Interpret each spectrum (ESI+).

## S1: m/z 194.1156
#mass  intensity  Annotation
194.1152  999  C11H16NO2+ (precursor)
121.0873  101  C8H11N+•
171.0246  50
176.1049  46  C11H14NO+
151.0734  45  C9H11O2+
153.0141  34
179.0920  29  C10H13NO2+•
148.0740  28  C9H10NO+
176.0685  27
165.0890  22  C10H13O2+
162.0895  20  C10H12NO+
148.0340  20
171.0392  19
181.0695  19
Ion formula C11H16NO2+; adduct and structure open. (p = 0.99). RT 79 s.

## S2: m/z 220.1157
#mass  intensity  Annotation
188.0894  999  C8H14NO4+
170.0791  904  C8H12NO3+
128.0690  817  C6H10NO2+
188.1258  616
146.0794  544  C6H12NO3+
126.0899  374  C7H12NO+
126.0535  373  C6H8NO2+
202.1202  310
138.0533  282  C7H8NO2+
152.0688  261  C8H10NO2+
120.0560  229  C8H8O+•
142.0845  202  C7H12NO2+
156.0635  195  C7H10NO3+
131.0146  172
Ion C9H18NO5+, likely [M+H]+ of C9H17NO5; structure open. (p = 0.95). RT 81 s.

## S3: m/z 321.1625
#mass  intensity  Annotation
235.1048  999  C12H15N2O3+
321.1617  921  C13H25N2O7+ (precursor)
193.0948  768  C10H13N2O2+
253.1152  735  C12H17N2O4+
194.0788  474  C10H12NO3+
303.1517  461  C13H23N2O6+
289.1357  412  C12H21N2O6+
195.0626  360  C10H11O4+
167.0793  287  C8H11N2O2+
177.0637  285
203.0789  276  C11H11N2O2+
152.0688  256  C8H10NO2+
176.0685  255  C10H10NO2+
135.0424  226  C8H7O2+
Ion C13H25N2O7+, likely [M+H]+ of C13H24N2O7; structure open. (p = 0.89). RT 80 s.

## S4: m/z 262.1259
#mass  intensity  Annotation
262.1251  999  C11H20NO6+ (precursor)
244.1152  330  C11H18NO5+
184.0945  184  C9H14NO3+
226.1045  107  C11H16NO4+
166.0844  86  C9H12NO2+
142.0845  84  C7H12NO2+
124.0743  75  C7H10NO+
230.0997  57  C10H16NO5+
208.0003  54
152.0686  51  C8H10NO2+
244.1304  50
138.0532  43  C7H8NO2+
126.0532  41  C6H8NO2+
212.0888  39  C10H14NO4+
Ion C11H20NO6+, likely [M+H]+ of C11H19NO6; structure open. (p = 0.89). RT 75 s.

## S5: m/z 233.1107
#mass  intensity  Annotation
215.0999  999  C9H15N2O4+
162.0741  707  C6H12NO4+
194.9382  553
212.9487  403
124.0379  391  C6H6NO2+
201.0845  388  C8H13N2O4+
166.9437  295
184.9541  262
184.0582  178  C8H10NO4+
173.0897  175  C7H13N2O3+
141.0642  150  C6H9N2O2+
159.0743  123  C6H11N2O3+
155.0796  106  C7H11N2O2+
233.1111  88  C9H17N2O5+ (precursor)
Ion C9H17N2O5+, likely [M+H]+ of C9H16N2O5; structure open. (p = 0.93). RT 76 s.

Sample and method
Instrument: Orbitrap Fusion
Study design: Interlaboratory comparison of LC-MS profiling of marine dissolved organic matter and algal extracts. Samples include algal extract alone, a marine DOM matrix, and mixtures of algal extract with the matrix at different proportions.
Preparation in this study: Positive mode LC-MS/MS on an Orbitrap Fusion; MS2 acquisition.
Sample metadata: method: positive mode, MS2, Orbitrap Fusion
Dataset: DOM Interlab-LCMS 2021 - lab20
